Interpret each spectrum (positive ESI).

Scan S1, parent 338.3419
338.342 100 precursor
321.315 22 C22H41O+ (loss of NH3)
303.305 15 C22H39+ (loss of H2O + NH3)
111.117 11 C8H15+
97.101 19 C7H13+
95.086 10 C7H11+
83.086 18 C6H11+
71.086 10 C5H11+
69.070 13 C5H9+
57.070 10 C4H9+
-> Likely formula C22H43NO ([M+H]+, ion C22H44NO+). Likely class: Fatty Acyls. Elutes at 12.5 min.

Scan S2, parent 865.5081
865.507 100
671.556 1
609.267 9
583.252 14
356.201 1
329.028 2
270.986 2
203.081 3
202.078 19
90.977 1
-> No annotation. Elutes at 14.2 min.

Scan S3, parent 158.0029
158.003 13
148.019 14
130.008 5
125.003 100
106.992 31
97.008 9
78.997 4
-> No annotation. Elutes at 14.5 min.

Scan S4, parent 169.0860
169.086 55 precursor
151.075 11 C9H11O2+ (loss of H2O)
141.091 13 C8H13O2+ (loss of CO)
137.060 10 C8H9O2+ (loss of CH4O)
127.075 13 C7H11O2+ (loss of C2H2O)
123.117 7
123.080 42 C8H11O+ (loss of CH2O2)
111.044 13 C6H7O2+ (loss of C3H6O)
109.065 100 C7H9O+ (loss of C2H4O2)
81.070 28 C6H9+ (loss of C3H4O3)
-> Level 3: related to the [M+H-H2O]+ ion of Vanylglycol, COc1cc(C(O)CO)ccc1O, with +H2 (+2.0157 Da). Ion formula C9H13O3+. The formula is firmer than the structure. Elutes at 15.1 min.

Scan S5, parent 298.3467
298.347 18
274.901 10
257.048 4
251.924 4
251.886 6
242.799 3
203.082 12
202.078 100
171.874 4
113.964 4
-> Not annotated. Elutes at 14.2 min.

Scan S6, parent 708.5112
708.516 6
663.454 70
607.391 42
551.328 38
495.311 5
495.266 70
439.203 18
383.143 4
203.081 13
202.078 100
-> No annotation. Elutes at 12.2 min.

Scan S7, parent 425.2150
425.215 100 precursor
357.148 17
295.152 11 C14H24NaO5+
237.109 14 C11H18NaO4+
209.078 8 C9H14NaO4+
203.082 8
202.078 55
181.083 13 C8H14NaO3+
123.042 20 C5H8NaO2+
90.977 12
-> Likely formula C20H34O8 ([M+Na]+, ion C20H34NaO8+). Elutes at 14.2 min.

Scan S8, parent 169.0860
169.086 50 precursor
151.076 8 C9H11O2+ (loss of H2O)
141.091 8
137.060 10 C8H9O2+ (loss of CH4O)
127.075 12 C7H11O2+ (loss of C2H2O)
123.117 7
123.080 33 C8H11O+ (loss of CH2O2)
111.044 11 C6H7O2+ (loss of C3H6O)
109.065 100 C7H9O+ (loss of C2H4O2)
81.070 26 C6H9+ (loss of C3H4O3)
-> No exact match. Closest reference: Vanylglycol, COc1cc(C(O)CO)ccc1O ([M+H-H2O]+ 167.0703), shifted by +2.0157 (+H2). That gives C9H13O3+. The formula is firmer than the structure. Elutes at 15.6 min.

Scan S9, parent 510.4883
510.488 100 precursor
492.478 5 C32H62NO2+ (loss of H2O)
284.295 15 C18H38NO+
266.284 12 C18H36N+
244.227 7 C14H30NO2+
202.078 7
95.086 5 C7H11+
83.086 3 C6H11+
81.070 5 C6H9+
60.044 6 C2H6NO+
-> Ion formula C32H64NO3+; adduct and structure open. Elutes at 13.2 min.

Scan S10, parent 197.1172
197.117 100 precursor
179.107 60 C11H15O2+ (loss of H2O)
165.091 16
161.096 15 C11H13O+ (loss of 2 H2O)
137.096 33 C9H13O+ (loss of C2H4O2)
135.117 16 C10H15+ (loss of CH2O3)
123.081 19 C8H11O+ (loss of C3H6O2)
119.086 16 C9H11+ (loss of C2H6O3)
107.086 16 C8H11+ (loss of C3H6O3)
95.086 14 C7H11+
-> C11H16O3, [M+H]+: Loliolide or an isomer (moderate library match). CC1(C)CC(O)CC2(C)OC(=O)C=C12. Compound class: Organoheterocyclic compounds / Benzofurans. Elutes at 16.3 min.

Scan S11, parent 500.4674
500.467 15 precursor
482.457 100 C30H60NO3+ (loss of H2O)
464.446 8 C30H58NO2+ (loss of 2 H2O)
284.295 21 C18H38NO+
266.284 17 C18H36N+
216.196 10 C12H26NO2+
202.078 15
95.086 4 C7H11+
81.070 3
60.044 6 C2H6NO+
-> Likely formula C30H61NO4 ([M+H]+, ion C30H62NO4+). Likely class: Sphingolipids. Elutes at 12.4 min.

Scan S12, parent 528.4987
528.499 14 precursor
510.488 100 C32H64NO3+ (loss of H2O)
492.478 9 C32H62NO2+ (loss of 2 H2O)
284.295 30 C18H38NO+
266.284 28 C18H36N+
244.227 11 C14H30NO2+
202.078 9
95.085 6 C7H11+
81.070 6 C6H9+
60.044 8 C2H6NO+
-> Ion formula C32H66NO4+; adduct and structure open. Likely class: Sphingolipids. Elutes at 13.2 min.

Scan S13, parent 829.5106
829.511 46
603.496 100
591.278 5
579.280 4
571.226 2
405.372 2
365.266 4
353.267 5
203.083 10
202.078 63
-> No annotation. Elutes at 13.3 min.

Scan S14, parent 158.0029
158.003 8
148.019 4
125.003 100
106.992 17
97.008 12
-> Unassigned. Elutes at 15.9 min.

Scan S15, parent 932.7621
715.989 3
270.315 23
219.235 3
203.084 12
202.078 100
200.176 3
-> No confident match or formula. Elutes at 14.0 min.

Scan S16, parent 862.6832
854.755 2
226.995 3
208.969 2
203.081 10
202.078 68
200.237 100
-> No annotation. Elutes at 12.2 min.

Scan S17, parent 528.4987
528.499 10 precursor
510.488 100 C32H64NO3+ (loss of H2O)
492.479 10 C32H62NO2+ (loss of 2 H2O)
284.295 28 C18H38NO+
266.284 22 C18H36N+
244.228 9 C14H30NO2+
203.081 10
202.078 65
95.086 6 C7H11+
60.044 7 C2H6NO+
-> Ion formula C32H66NO4+; adduct and structure open. Likely class: Sphingolipids. Elutes at 13.6 min.

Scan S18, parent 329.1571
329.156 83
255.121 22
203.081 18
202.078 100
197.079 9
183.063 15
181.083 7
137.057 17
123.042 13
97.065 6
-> Unassigned. Elutes at 13.4 min.

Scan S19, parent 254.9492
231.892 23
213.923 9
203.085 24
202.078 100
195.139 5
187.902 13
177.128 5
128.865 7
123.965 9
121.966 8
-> No annotation. Elutes at 14.7 min.

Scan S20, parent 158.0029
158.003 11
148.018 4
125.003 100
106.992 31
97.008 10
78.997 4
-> Not annotated. Elutes at 15.5 min.

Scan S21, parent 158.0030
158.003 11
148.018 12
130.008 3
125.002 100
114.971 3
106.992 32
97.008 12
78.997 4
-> Unassigned. Elutes at 14.6 min.

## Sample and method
Listed for the study as a whole: Synechococcus, environmental samples
Acquired on: Orbitrap Exploris 480
Preparation in this study: Seawater DOM extracted by PPL SPE, mixed with Synechococcus methanol extract, redissolved in 50% methanol. Hypersil Gold C18 column, water/acetonitrile with 0.1% formic acid gradient, Orbitrap Exploris 480, HESI positive mode, MS2 DDA.
Method: Pos mode, MS2, Orbitrap Exploris 480, C18
Material: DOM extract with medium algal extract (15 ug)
Title: DOM Interlab Ring Trial LCMS - Lab 26
